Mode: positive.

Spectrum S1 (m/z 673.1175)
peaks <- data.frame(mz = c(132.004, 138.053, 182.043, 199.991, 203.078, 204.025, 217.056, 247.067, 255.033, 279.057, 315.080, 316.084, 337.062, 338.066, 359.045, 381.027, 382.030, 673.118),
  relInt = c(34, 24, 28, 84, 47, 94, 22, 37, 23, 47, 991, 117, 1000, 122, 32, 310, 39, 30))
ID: Not annotated. RT = 0.4 min

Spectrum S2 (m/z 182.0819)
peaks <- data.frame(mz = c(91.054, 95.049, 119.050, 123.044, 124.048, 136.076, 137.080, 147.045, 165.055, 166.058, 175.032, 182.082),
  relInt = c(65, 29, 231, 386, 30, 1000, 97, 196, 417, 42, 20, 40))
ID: Putatively Tyrosine (C9H11NO3, [M+H]+): O=C(O)C(N)Cc1ccc(O)cc1. Class: Carboxylic acids and derivatives. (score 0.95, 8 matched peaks). RT = 0.4 min.
Annotated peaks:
  91.054 C7H7+ loss of C2H5NO3
  95.049 C6H7O+ loss of C3H5NO2
  119.050 C8H7O+ loss of CH5NO2
  123.044 C7H7O2+ loss of C2H5NO
  136.076 C8H10NO+ loss of CH2O2
  147.045 C9H7O2+ loss of H2O + NH3
  165.055 C9H9O3+ loss of NH3
  182.082 C9H12NO3+ (precursor)

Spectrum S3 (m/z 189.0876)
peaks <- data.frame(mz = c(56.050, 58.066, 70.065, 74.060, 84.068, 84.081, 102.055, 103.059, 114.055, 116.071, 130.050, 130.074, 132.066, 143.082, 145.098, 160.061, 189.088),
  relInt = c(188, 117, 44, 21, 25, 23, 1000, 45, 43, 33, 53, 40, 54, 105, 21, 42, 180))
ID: Composition C7H13N2O4+; not identified further. Class: Carboxylic acids and derivatives. May be an in-source fragment. (p = 1.00). RT = 0.4 min.
Annotated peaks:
  56.050 C3H6N+ loss of C4H7NO4
  58.066 C3H8N+ loss of C4H5NO4
  70.065 C4H8N+ loss of C3H5NO4
  102.055 C4H8NO2+ loss of C3H5NO2
  114.055 C5H8NO2+ loss of C2H5NO2
  130.050 C5H8NO3+ loss of C2H5NO
  132.066 C5H10NO3+ loss of C2H3NO
  143.082 C6H11N2O2+ loss of CH2O2
  160.061 C6H10NO4+ loss of CH3N
  189.088 C7H13N2O4+ (precursor)

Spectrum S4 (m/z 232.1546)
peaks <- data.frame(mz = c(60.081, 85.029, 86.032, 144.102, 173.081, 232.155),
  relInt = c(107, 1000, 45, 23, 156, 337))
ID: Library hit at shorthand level: CAR 4:0 | C11H21NO4 | [M+H]+. Branching and the place of the chain on the backbone are not determined. (acylcarnitine). RT = 0.4 min.
Annotated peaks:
  60.081 C3H10N+ loss of C8H12O4
  85.029 C4H5O2+ loss of C7H17NO2
  144.102 C7H14NO2+ loss of C4H8O2
  173.081 C8H13O4+ loss of C3H9N
  232.155 C11H22NO4+ (precursor)

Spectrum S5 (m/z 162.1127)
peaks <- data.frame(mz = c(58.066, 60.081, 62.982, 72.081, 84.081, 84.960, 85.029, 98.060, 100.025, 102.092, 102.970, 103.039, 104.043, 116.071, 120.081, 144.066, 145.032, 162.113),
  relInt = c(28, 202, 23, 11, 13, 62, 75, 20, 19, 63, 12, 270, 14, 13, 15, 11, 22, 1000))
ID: Composition C7H16NO3+; not identified further. Class: Organonitrogen compounds. (p = 1.00). RT = 0.5 min.
Annotated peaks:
  58.066 C3H8N+ loss of C4H8O3
  60.081 C3H10N+ loss of C4H6O3
  72.081 C4H10N+ loss of C3H6O3
  84.081 C5H10N+ loss of C2H6O3
  85.029 C4H5O2+ loss of C3H11NO
  98.060 C5H8NO+ loss of C2H8O2
  102.092 C5H12NO+ loss of C2H4O2
  103.039 C4H7O3+ loss of C3H9N
  116.071 C5H10NO2+ loss of C2H6O
  162.113 C7H16NO3+ (precursor)

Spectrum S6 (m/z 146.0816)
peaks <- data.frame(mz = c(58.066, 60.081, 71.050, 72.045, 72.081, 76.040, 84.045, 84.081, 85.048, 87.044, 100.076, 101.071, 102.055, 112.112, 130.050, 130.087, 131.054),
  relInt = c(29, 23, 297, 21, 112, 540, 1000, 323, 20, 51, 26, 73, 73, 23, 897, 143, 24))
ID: C6H12NO3+; most likely C6H11NO3 as [M+H]+. No structure assigned. Class: Carboxylic acids and derivatives. (p = 0.96). RT = 0.5 min.
Annotated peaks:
  71.050 C4H7O+ loss of C2H5NO2
  72.081 C4H10N+ loss of C2H2O3
  76.040 C2H6NO2+ loss of C4H6O
  84.045 C4H6NO+ loss of C2H6O2
  84.081 C5H10N+ loss of CH2O3
  87.044 C4H7O2+ loss of C2H5NO
  102.055 C4H8NO2+ loss of C2H4O
  130.050 C5H8NO3+ loss of CH4

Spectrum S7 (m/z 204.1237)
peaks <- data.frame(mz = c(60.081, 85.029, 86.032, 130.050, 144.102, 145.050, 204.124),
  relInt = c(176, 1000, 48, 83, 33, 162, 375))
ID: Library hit: Acetylcarnitine; C9H18NO4; [M]+; CC(=O)OC(CC(=O)O)C[N+](C)(C)C. Lipid shorthand: CAR 2:0. Belongs to Lipids and lipid-like molecules / Fatty Acyls. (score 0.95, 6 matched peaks). RT = 0.6 min.
Annotated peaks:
  60.081 C3H10N+ protonated trimethylamine
  85.029 C4H5O2+ acylcarnitine marker
  144.102 C7H14NO2+ loss of C2H4O2
  145.050 C6H9O4+ loss of C3H9N
  204.124 C9H18NO4+ (precursor)

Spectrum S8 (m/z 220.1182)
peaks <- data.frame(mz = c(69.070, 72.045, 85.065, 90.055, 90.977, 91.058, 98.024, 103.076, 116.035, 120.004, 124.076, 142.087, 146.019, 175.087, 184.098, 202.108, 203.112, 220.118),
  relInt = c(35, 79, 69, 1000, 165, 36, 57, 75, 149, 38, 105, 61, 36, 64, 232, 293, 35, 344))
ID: Putatively pantothenic acid (C9H17NO5, [M+H]+): C(CC(=O)O)NC(=O)C(O)C(C)(C)CO. Compound class: Organic oxygen compounds > Organooxygen compounds. RT = 0.6 min.
Annotated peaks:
  69.070 C5H9+ loss of C4H9NO5
  72.045 C3H6NO+ loss of C6H12O4
  85.065 C5H9O+ loss of C4H9NO4
  90.055 C3H8NO2+ loss of C6H10O3
  98.024 C4H4NO2+ loss of C5H14O3
  103.076 C5H11O2+ loss of C4H7NO3
  116.035 C4H6NO3+ loss of C5H12O2
  124.076 C7H10NO+ loss of C2H8O4
  142.087 C7H12NO2+ loss of C2H6O3
  184.098 C9H14NO3+ loss of 2 H2O
  202.108 C9H16NO4+ loss of H2O
  220.118 C9H18NO5+ (precursor)

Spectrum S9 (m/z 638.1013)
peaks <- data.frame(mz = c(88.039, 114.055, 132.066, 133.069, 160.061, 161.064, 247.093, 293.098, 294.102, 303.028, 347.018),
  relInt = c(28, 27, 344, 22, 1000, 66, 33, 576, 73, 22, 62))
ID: Unknown. RT = 0.6 min

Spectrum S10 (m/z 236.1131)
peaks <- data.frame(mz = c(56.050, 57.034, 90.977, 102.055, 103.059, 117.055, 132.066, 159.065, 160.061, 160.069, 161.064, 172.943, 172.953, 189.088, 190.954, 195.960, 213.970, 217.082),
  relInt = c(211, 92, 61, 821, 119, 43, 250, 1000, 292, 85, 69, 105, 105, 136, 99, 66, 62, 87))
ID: Composition C9H18NO6+; not identified further. (p = 1.00). RT = 0.7 min.
Annotated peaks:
  57.034 C3H5O+ loss of C6H13NO5
  117.055 C5H9O3+ loss of C4H9NO3
  159.065 C7H11O4+ loss of C2H7NO2
  160.061 C6H10NO4+ loss of C3H8O2

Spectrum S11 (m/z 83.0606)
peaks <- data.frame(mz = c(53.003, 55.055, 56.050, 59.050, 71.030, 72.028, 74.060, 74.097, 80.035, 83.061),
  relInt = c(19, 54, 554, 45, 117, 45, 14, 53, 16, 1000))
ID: C4H7N2+; most likely C4H6N2 as [M+H]+. No structure assigned. (p = 0.97). RT = 0.7 min.
Structure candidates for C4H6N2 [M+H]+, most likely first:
  Fomepizole, Cc1cn[nH]c1, p=35%
  4-methylimidazole, Cc1cnc[nH]1, p=6%
  none of these, p=59%
Annotated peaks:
  56.050 C3H6N+ loss of HCN
  83.061 C4H7N2+ (precursor)

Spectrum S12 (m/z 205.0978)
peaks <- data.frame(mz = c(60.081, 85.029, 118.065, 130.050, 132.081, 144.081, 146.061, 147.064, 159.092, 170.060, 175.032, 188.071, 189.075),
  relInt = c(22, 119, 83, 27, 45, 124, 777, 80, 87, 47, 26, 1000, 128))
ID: Level 2: Tryptophan | C11H12N2O2 | [M+H]+ | NC(Cc1c[nH]c2ccccc12)C(=O)O Could also be O=C(O)CNCc1c[nH]c2ccccc12. Belongs to Organoheterocyclic compounds / Indoles and derivatives. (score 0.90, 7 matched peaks). RT = 0.8 min.
Annotated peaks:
  118.065 C8H8N+ loss of C3H5NO2
  132.081 C9H10N+ loss of C2H3NO2
  144.081 C10H10N+ loss of CH3NO2
  146.061 C9H8NO+ loss of C2H5NO
  159.092 C10H11N2+ loss of CH2O2
  170.060 C11H8NO+ loss of H2O + NH3
  188.071 C11H10NO2+ loss of NH3

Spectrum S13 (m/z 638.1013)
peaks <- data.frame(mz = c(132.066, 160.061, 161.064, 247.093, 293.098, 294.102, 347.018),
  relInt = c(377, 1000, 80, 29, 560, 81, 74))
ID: No annotation. RT = 0.8 min

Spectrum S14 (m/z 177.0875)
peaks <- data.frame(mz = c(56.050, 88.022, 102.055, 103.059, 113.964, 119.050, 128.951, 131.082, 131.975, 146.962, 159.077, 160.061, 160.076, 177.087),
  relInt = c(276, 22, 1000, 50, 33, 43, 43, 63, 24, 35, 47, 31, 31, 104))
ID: C6H13N2O4+; most likely C6H12N2O4 as [M+H]+. No structure assigned. Class: Carboxylic acids and derivatives. (p = 0.98). RT = 0.8 min.
Structure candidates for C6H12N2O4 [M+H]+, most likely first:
  Ethylenediaminediacetic acid, O=C(O)CNCCNCC(=O)O, p=41%
  2-[2-aminoethyl(carboxymethyl)amino]acetic acid, NCCN(CC(=O)O)CC(=O)O, p=11%
  none of these, p=48%
Annotated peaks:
  56.050 C3H6N+ loss of C3H7NO4
  102.055 C4H8NO2+ loss of C2H5NO2
  131.082 C5H11N2O2+ loss of CH2O2
  159.077 C6H11N2O3+ loss of H2O
  177.087 C6H13N2O4+ (precursor)

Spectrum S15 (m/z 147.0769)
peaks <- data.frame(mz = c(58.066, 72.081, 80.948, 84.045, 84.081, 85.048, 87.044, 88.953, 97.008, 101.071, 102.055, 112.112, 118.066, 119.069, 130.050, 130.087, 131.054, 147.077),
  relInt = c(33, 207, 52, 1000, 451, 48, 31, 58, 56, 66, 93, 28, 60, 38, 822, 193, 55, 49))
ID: C5H10N2O3, seen as [M+H]+; assigned to Glutamine, NC(=O)CCC(N)C(=O)O. Class: Carboxylic acids and derivatives. (p = 0.93). RT = 0.9 min.
Structure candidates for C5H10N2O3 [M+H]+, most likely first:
  Glutamine, NC(=O)CCC(N)C(=O)O, p=93%
  none of these, p=7%
Annotated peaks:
  72.081 C4H10N+ loss of CHNO3
  84.045 C4H6NO+ loss of CH5NO2
  101.071 C4H9N2O+ loss of CH2O2
  102.055 C4H8NO2+ loss of CH3NO
  130.050 C5H8NO3+ loss of NH3
  147.077 C5H11N2O3+ (precursor)

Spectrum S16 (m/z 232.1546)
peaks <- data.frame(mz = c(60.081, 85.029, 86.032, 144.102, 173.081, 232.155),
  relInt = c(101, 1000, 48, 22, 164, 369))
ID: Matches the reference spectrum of CAR 4:0: C11H21NO4, ion [M+H]+. (acylcarnitine). RT = 1.0 min.
Annotated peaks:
  60.081 C3H10N+ loss of C8H12O4
  85.029 C4H5O2+ loss of C7H17NO2
  144.102 C7H14NO2+ loss of C4H8O2
  173.081 C8H13O4+ loss of C3H9N
  232.155 C11H22NO4+ (precursor)

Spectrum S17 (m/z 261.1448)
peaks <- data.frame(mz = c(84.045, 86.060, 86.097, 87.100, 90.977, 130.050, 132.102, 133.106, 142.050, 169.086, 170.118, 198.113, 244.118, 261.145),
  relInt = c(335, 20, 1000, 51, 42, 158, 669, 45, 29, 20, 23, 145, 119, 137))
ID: Neutral formula C11H20N2O5 ([M+H]+); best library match gamma-Glutamylleucine, SMILES CC(C)CC(NC(=O)CCC(N)C(=O)O)C(=O)O. Stereochemistry is not determined. (Carboxylic acids and derivatives). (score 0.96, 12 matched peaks). RT = 1.0 min.
Annotated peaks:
  84.045 C4H6NO+ loss of C7H15NO4
  86.060 C4H8NO+ loss of C7H13NO4
  86.097 C5H12N+ loss of C6H9NO5
  130.050 C5H8NO3+ loss of C6H13NO2
  132.102 C6H14NO2+ loss of C5H7NO3
  142.050 C6H8NO3+ loss of C5H13NO2
  169.086 C9H13O3+ loss of C2H8N2O2
  170.118 C9H16NO2+ loss of C2H5NO3
  198.113 C10H16NO3+ loss of CH5NO2
  244.118 C11H18NO5+ loss of NH3
  261.145 C11H21N2O5+ (precursor)

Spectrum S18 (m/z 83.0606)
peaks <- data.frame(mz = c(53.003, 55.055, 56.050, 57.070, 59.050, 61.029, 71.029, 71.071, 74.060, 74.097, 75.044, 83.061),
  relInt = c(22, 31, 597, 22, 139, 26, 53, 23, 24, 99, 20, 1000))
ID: C4H7N2+; most likely C4H6N2 as [M+H]+. No structure assigned. (p = 0.95). RT = 1.4 min.
Structure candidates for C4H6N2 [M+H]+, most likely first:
  Fomepizole, Cc1cn[nH]c1, p=35%
  4-methylimidazole, Cc1cnc[nH]1, p=6%
  none of these, p=59%
Annotated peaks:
  56.050 C3H6N+ loss of HCN
  83.061 C4H7N2+ (precursor)

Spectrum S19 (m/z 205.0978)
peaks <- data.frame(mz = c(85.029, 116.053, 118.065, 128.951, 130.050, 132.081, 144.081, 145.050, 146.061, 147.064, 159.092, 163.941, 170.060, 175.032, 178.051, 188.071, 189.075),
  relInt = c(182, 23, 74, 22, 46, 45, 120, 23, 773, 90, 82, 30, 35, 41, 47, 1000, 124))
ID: Formula C11H12N2O2, ion [M+H]+. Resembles Tryptophan (NC(Cc1c[nH]c2ccccc12)C(=O)O) but not peak for peak; possibly an isomer. The spectrum does not separate it from O=C(O)CNCc1c[nH]c2ccccc12. (Organoheterocyclic compounds / Indoles and derivatives). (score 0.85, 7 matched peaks). RT = 1.5 min.
Annotated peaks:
  118.065 C8H8N+ loss of C3H5NO2
  132.081 C9H10N+ loss of C2H3NO2
  144.081 C10H10N+ loss of CH3NO2
  146.061 C9H8NO+ loss of C2H5NO
  159.092 C10H11N2+ loss of CH2O2
  170.060 C11H8NO+ loss of H2O + NH3
  188.071 C11H10NO2+ loss of NH3

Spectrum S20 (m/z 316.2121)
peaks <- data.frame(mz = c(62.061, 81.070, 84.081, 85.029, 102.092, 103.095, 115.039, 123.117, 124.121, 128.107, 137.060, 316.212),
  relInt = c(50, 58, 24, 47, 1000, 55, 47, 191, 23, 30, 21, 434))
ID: C16H30NO5+; most likely C16H29NO5 as [M+H]+. No structure assigned. Class: Fatty Acyls. (p = 0.91). RT = 1.7 min.
Structure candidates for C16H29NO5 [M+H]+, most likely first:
  COC(=O)CCC(=O)OCCN1C(C)(C)CC(O)CC1(C)C, p=11%
  CC1(C)CC(OC(=O)CCCC(=O)O)CC(C)(C)N1CCO (in silico), p=3%
  COC(=O)CCC(=O)OC1CC(C)(C)N(CCO)C(C)(C)C1 (in silico), p=3%
  none of these, p=83%
Annotated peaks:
  62.061 C2H8NO+
  81.070 C6H9+
  85.029 C4H5O2+
  102.092 C5H12NO+
  115.039 C5H7O3+
  123.117 C9H15+ loss of C7H15NO5
  316.212 C16H30NO5+ (precursor)

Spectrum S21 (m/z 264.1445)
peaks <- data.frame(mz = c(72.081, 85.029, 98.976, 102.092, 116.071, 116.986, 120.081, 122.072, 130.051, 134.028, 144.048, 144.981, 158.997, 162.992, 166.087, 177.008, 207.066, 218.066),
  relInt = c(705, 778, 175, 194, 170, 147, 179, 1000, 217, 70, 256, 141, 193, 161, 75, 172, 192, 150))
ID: [M+H]+ of CAR 4:0;O2, C11H21NO6 (rule-based lipid annotation). RT = 1.7 min.
Annotated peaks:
  72.081 C4H10N+ loss of C7H12O6
  85.029 C4H5O2+ loss of C7H17NO4
  102.092 C5H12NO+ loss of C6H10O5
  116.071 C5H10NO2+ loss of C6H12O4
  120.081 C8H10N+ loss of C3H12O6
  130.051 C5H8NO3+ loss of C6H14O3
  166.087 C9H12NO2+ loss of C2H10O4

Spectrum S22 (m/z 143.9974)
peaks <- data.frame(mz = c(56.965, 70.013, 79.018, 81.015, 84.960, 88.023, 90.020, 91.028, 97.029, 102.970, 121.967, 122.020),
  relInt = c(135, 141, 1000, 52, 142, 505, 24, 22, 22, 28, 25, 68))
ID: Not annotated. RT = 1.7 min

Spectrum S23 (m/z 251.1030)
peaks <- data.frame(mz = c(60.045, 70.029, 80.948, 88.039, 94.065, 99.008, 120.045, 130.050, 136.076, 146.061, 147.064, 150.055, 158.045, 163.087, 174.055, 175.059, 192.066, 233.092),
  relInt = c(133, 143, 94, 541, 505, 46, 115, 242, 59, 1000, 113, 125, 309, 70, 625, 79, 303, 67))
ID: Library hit: c1ccc(C(=O)CC(NC(C)=O)C(=O)O)c(N)c1; C12H14N2O4; [M+H]+. RT = 2.1 min.
Annotated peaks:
  60.045 C2H6NO+ loss of C10H9NO3
  70.029 C3H4NO+ loss of C9H11NO3
  88.039 C3H6NO2+ loss of C9H9NO2
  94.065 C6H8N+ loss of C6H7NO4
  99.008 C4H3O3+ loss of C8H12N2O
  120.045 C7H6NO+ loss of C5H9NO3
  130.050 C5H8NO3+ loss of C7H7NO
  136.076 C8H10NO+ loss of C4H5NO3
  146.061 C9H8NO+ loss of C3H7NO3
  150.055 C8H8NO2+ loss of C4H7NO2
  158.045 C6H8NO4+ loss of C6H7N
  163.087 C9H11N2O+ loss of C3H4O3
  174.055 C10H8NO2+ loss of C2H7NO2
  192.066 C10H10NO3+ loss of C2H5NO
  233.092 C12H13N2O3+ loss of H2O

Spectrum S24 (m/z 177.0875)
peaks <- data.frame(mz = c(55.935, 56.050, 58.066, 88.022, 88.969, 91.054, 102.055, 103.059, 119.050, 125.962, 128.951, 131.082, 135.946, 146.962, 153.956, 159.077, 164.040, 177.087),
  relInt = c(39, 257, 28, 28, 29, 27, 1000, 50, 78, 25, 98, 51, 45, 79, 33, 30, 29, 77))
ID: C6H13N2O4+; most likely C6H12N2O4 as [M+H]+. No structure assigned. Class: Carboxylic acids and derivatives. (p = 0.98). RT = 2.2 min.
Structure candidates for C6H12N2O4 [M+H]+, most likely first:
  Ethylenediaminediacetic acid, O=C(O)CNCCNCC(=O)O, p=45%
  2-amino-3-(carboxymethylamino)butanoic acid, CC(NCC(=O)O)C(N)C(=O)O, p=25%
  2-amino-4-(2-aminoacetyl)oxybutanoic acid, NCC(=O)OCCC(N)C(=O)O, p=6%
  none of these, p=24%
Annotated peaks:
  56.050 C3H6N+ loss of C3H7NO4
  102.055 C4H8NO2+ loss of C2H5NO2
  131.082 C5H11N2O2+ loss of CH2O2
  177.087 C6H13N2O4+ (precursor)

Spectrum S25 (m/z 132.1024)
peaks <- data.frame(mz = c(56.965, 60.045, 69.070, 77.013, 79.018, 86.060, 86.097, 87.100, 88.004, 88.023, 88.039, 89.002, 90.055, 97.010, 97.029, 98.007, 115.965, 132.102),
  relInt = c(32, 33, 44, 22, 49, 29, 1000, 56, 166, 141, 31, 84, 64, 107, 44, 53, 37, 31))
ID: C6H14NO2+; most likely C6H13NO2 as [M+H]+. No structure assigned. Class: Carboxylic acids and derivatives. (p = 0.96). RT = 2.2 min.
Structure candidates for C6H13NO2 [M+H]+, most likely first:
  Leucine, CC(C)CC(N)C(=O)O, p=34%
  Isoleucine, CCC(C)C(N)C(=O)O, p=8%
  Norleucine, CCCCC(N)C(=O)O, p=3%
  none of these, p=55%
Annotated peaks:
  69.070 C5H9+ loss of CH5NO2
  86.097 C5H12N+ loss of CH2O2
  90.055 C3H8NO2+ loss of C3H6
  132.102 C6H14NO2+ (precursor)

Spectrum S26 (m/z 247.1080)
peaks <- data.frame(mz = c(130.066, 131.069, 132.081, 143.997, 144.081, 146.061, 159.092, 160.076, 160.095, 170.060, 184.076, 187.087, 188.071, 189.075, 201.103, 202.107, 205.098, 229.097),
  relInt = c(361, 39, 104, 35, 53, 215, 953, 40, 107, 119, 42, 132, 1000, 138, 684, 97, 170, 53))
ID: Putatively N-Acetyltryptophan (C13H14N2O3, [M+H]+): CC(=O)NC(Cc1c[nH]c2ccccc12)C(=O)O. (Organic acids and derivatives / Carboxylic acids and derivatives). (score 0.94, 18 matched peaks). RT = 2.5 min.
Annotated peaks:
  130.066 C9H8N+ indolylmethyl (quinolinium)
  132.081 C9H10N+ loss of C4H5NO3
  144.081 C10H10N+ loss of C3H5NO3
  146.061 C9H8NO+ loss of C4H7NO2
  159.092 C10H11N2+ tryptophan immonium
  160.076 C10H10NO+ loss of C3H5NO2
  170.060 C11H8NO+ loss of C2H7NO2
  184.076 C12H10NO+ loss of CH5NO2
  187.087 C11H11N2O+ loss of C2H4O2
  188.071 C11H10NO2+ loss of C2H5NO
  201.103 C12H13N2O+ loss of CH2O2
  205.098 C11H13N2O2+ loss of C2H2O
  229.097 C13H13N2O2+ loss of H2O

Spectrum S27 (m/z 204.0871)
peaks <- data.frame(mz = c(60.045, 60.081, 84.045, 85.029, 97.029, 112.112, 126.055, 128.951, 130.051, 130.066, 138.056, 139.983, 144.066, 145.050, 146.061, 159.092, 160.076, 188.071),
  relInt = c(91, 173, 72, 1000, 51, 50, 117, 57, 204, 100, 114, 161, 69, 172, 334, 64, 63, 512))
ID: Composition C8H14NO5+; not identified further. (p = 0.97). RT = 2.5 min.
Structure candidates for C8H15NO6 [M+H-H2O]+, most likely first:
  N-Acetyl-glucopyranosylamine, CC(=O)NC1OC(CO)C(O)C(O)C1O, p=11%
  none of these, p=89%
Annotated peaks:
  60.045 C2H6NO+ loss of C6H8O4
  60.081 C3H10N+ loss of C5H4O5
  84.045 C4H6NO+ loss of C4H8O4
  85.029 C4H5O2+ loss of C4H9NO3
  97.029 C5H5O2+ loss of C3H9NO3
  126.055 C6H8NO2+ loss of C2H6O3
  130.051 C5H8NO3+ loss of C3H6O2
  138.056 C7H8NO2+ loss of CH6O3
  144.066 C6H10NO3+ loss of C2H4O2
  145.050 C6H9O4+ loss of C2H5NO

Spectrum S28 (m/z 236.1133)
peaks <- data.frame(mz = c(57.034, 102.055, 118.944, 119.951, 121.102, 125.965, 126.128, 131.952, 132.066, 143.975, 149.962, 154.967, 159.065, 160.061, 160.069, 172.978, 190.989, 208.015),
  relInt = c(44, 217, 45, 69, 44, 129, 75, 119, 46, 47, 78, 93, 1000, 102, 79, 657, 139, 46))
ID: Composition C9H18NO6+; not identified further. (p = 1.00). RT = 2.6 min.
Annotated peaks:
  57.034 C3H5O+ loss of C6H13NO5
  159.065 C7H11O4+ loss of C2H7NO2
  160.061 C6H10NO4+ loss of C3H8O2

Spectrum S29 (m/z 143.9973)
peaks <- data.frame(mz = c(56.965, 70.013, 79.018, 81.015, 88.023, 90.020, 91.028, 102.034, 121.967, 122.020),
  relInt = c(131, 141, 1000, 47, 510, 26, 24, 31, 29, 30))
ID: Unassigned. RT = 2.7 min

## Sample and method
Organism: Mus musculus
Mass spectrometer: Q Exactive
Preparation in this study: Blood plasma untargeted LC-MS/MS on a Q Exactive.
Material: blood plasma
Time: 10 weeks
Data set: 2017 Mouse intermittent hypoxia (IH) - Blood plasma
Tags: intermittent hypoxia, Blood plasma
